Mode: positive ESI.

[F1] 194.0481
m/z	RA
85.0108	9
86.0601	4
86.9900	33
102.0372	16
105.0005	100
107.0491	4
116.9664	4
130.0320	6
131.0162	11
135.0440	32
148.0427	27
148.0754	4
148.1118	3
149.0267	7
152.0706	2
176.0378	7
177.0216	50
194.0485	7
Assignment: C6H12NO4S+; most likely C6H11NO4S as [M+H]+. No structure assigned. Class: Carboxylic acids and derivatives. Confidence 0.99. Retention time: 123 s.
Possible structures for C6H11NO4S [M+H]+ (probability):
  S-(2-Carboxyethyl)-L-cysteine, NC(CSCCC(=O)O)C(=O)O 8%
  2-amino-3-(1-carboxyethylsulfanyl)propanoic acid, CC(SCC(N)C(=O)O)C(=O)O 8%
  none of these 84%
Annotated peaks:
  194.0485 C6H12NO4S+ precursor
  177.0216 C6H9O4S+ (loss of NH3)
  176.0378 C6H10NO3S+ (loss of H2O)
  149.0267 C5H9O3S+ (loss of CH3NO)
  148.0427 C5H10NO2S+ (loss of CH2O2)
  131.0162 C5H7O2S+ (loss of CH5NO2)
  130.0320 C5H8NOS+ (loss of CH2O2 + H2O)
  105.0005 C3H5O2S+ (loss of C3H7NO2)
  102.0372 C4H8NS+ (loss of C2H4O4)
  86.9900 C3H3OS+
  86.0601 C4H8NO+
  85.0108 C4H5S+

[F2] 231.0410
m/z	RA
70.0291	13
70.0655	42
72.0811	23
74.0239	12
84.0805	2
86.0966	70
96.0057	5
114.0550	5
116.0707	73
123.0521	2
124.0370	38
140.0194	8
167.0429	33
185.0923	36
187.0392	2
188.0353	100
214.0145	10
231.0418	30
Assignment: C6H12N2NaO4S+; most likely C6H12N2O4S as [M+Na]+. No structure assigned. Class: Carboxylic acids and derivatives. Confidence 0.99. Retention time: 133 s.
Possible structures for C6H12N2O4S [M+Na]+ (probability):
  CS(=O)CCC(NC(N)=O)C(=O)O (in silico) 14%
  none of these 86%
Annotated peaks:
  231.0418 C6H12N2NaO4S+ precursor
  214.0145 C6H9NNaO4S+ (loss of NH3)
  188.0353 C5H11NNaO3S+ (loss of HNCO)
  167.0429 C5H8N2NaO3+ (loss of CH4OS)
  124.0370 C4H7NNaO2+
  116.0707 C5H10NO2+
  114.0550 C5H8NO2+
  96.0057 C2H3NNaO2+
  86.0966 C5H12N+
  74.0239 C2H4NO2+
  72.0811 C4H10N+
  70.0655 C4H8N+
  70.0291 C3H4NO+

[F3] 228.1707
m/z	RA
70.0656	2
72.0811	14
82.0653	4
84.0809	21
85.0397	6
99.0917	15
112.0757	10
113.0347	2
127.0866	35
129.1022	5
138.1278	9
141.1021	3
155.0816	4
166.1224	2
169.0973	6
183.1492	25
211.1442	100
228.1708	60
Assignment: Composition C11H22N3O2+; not identified further. Class: Carboxylic acids and derivatives. Confidence 0.97. Retention time: 134 s.
Possible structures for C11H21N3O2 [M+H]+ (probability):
  3-(4-aminobutyl)-6-propan-2-ylpiperazine-2,5-dione, CC(C)C1NC(=O)C(CCCCN)NC1=O (in silico) 10%
  none of these 90%
Annotated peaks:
  228.1708 C11H22N3O2+ precursor
  211.1442 C11H19N2O2+ (loss of NH3)
  183.1492 C10H19N2O+ (loss of CH3NO)
  169.0973 C8H13N2O2+ (loss of C3H9N)
  138.1278 C9H16N+ (loss of C2H6N2O2)
  129.1022 C6H13N2O+ (loss of C5H9NO)
  127.0866 C6H11N2O+
  112.0757 C6H10NO+
  99.0917 C5H11N2+
  85.0397 C3H5N2O+
  84.0809 C5H10N+
  82.0653 C5H8N+
  72.0811 C4H10N+

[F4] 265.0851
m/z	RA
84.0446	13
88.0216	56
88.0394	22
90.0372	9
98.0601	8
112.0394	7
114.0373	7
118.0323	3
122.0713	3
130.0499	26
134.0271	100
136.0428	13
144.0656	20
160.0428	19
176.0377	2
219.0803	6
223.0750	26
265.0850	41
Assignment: C9H17N2O5S+; most likely C9H16N2O5S as [M+H]+. No structure assigned. Class: Carboxylic acids and derivatives. Confidence 1.00. Retention time: 138 s.
Annotated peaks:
  265.0850 C9H17N2O5S+ precursor
  223.0750 C7H15N2O4S+ (loss of C2H2O)
  219.0803 C8H15N2O3S+ (loss of CH2O2)
  160.0428 C6H10NO2S+
  144.0656 C6H10NO3+
  136.0428 C4H10NO2S+
  134.0271 C4H8NO2S+
  130.0499 C5H8NO3+
  114.0373 C5H8NS+
  112.0394 C5H6NO2+
  98.0601 C5H8NO+
  90.0372 C3H8NS+
  88.0394 C3H6NO2+
  88.0216 C3H6NS+
  84.0446 C4H6NO+

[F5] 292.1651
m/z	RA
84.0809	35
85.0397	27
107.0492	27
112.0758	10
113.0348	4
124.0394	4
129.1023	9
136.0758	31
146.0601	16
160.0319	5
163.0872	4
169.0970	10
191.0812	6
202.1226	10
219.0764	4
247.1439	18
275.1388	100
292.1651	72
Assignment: Composition C15H22N3O3+; not identified further. Class: Carboxylic acids and derivatives. Confidence 0.99. Retention time: 143 s.
Annotated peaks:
  292.1651 C15H22N3O3+ precursor
  275.1388 C15H19N2O3+ (loss of NH3)
  247.1439 C14H19N2O2+ (loss of CH3NO)
  219.0764 C11H11N2O3+ (loss of C4H11N)
  202.1226 C13H16NO+ (loss of C2H6N2O2)
  191.0812 C10H11N2O2+
  169.0970 C8H13N2O2+
  163.0872 C9H11N2O+
  146.0601 C9H8NO+
  136.0758 C8H10NO+
  129.1023 C6H13N2O+
  124.0394 C6H6NO2+
  113.0348 C4H5N2O2+
  112.0758 C6H10NO+
  107.0492 C7H7O+
  85.0397 C3H5N2O+
  84.0809 C5H10N+

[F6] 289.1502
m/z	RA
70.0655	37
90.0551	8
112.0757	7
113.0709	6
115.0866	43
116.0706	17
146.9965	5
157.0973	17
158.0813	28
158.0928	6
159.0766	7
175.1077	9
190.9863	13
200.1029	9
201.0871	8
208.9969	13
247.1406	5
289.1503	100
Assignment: C11H21N4O5+; most likely C11H20N4O5 as [M+H]+. No structure assigned. Class: Carboxylic acids and derivatives. Confidence 0.91. Retention time: 157 s.
Annotated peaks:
  289.1503 C11H21N4O5+ precursor
  247.1406 C9H19N4O4+ (loss of C2H2O)
  201.0871 C8H13N2O4+ (loss of C3H8N2O)
  200.1029 C8H14N3O3+ (loss of C3H7NO2)
  175.1077 C7H15N2O3+
  159.0766 C6H11N2O3+
  158.0928 C6H12N3O2+
  158.0813 C7H12NO3+
  157.0973 C7H13N2O2+
  116.0706 C5H10NO2+
  115.0866 C5H11N2O+
  113.0709 C5H9N2O+
  112.0757 C6H10NO+
  90.0551 C3H8NO2+
  70.0655 C4H8N+

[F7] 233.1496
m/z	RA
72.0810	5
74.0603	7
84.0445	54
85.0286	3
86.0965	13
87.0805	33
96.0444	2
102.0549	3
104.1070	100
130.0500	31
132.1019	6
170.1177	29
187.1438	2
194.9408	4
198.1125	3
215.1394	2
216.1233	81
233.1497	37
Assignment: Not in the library, but it fragments like gamma-Glutamylleucine (CC(C)CC(NC(=O)CCC(N)C(=O)O)C(=O)O) offset by -27.9949 = -CO. 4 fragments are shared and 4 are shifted. So [M+H]+ of C10H20N2O4. Treat the relationship as a lead only. Retention time: 157 s.
Annotated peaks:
  233.1497 C10H21N2O4+ precursor
  216.1233 C10H18NO4+ (loss of NH3)
  215.1394 C10H19N2O3+ (loss of H2O)
  198.1125 C10H16NO3+ (loss of H2O + NH3)
  170.1177 C9H16NO2+ (loss of CH5NO2)
  132.1019 C6H14NO2+
  130.0500 C5H8NO3+
  104.1070 C5H14NO+
  102.0549 C4H8NO2+
  86.0965 C5H12N+
  84.0445 C4H6NO+
  74.0603 C3H8NO+

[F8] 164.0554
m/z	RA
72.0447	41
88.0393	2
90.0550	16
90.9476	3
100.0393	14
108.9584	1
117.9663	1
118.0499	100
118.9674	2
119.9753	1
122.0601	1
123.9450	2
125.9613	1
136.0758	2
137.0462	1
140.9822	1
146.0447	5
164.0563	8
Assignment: Composition C5H10NO5+; not identified further. Class: Carboxylic acids and derivatives. Confidence 1.00. Retention time: 170 s.
Annotated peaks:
  164.0563 C5H10NO5+ precursor
  146.0447 C5H8NO4+ (loss of H2O)
  118.0499 C4H8NO3+ (loss of CH2O2)
  100.0393 C4H6NO2+ (loss of CH2O2 + H2O)
  90.0550 C3H8NO2+ (loss of C2H2O3)
  72.0447 C3H6NO+ (loss of C2H4O4)

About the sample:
Organism or sample type: Ampelomyces
Mass spectrometer: Q Exactive
Material: fungal Mycelia
Extract: methanol-water (1:1)
Method: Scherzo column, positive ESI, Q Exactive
Title: Tomato Endophyte Positive Mode
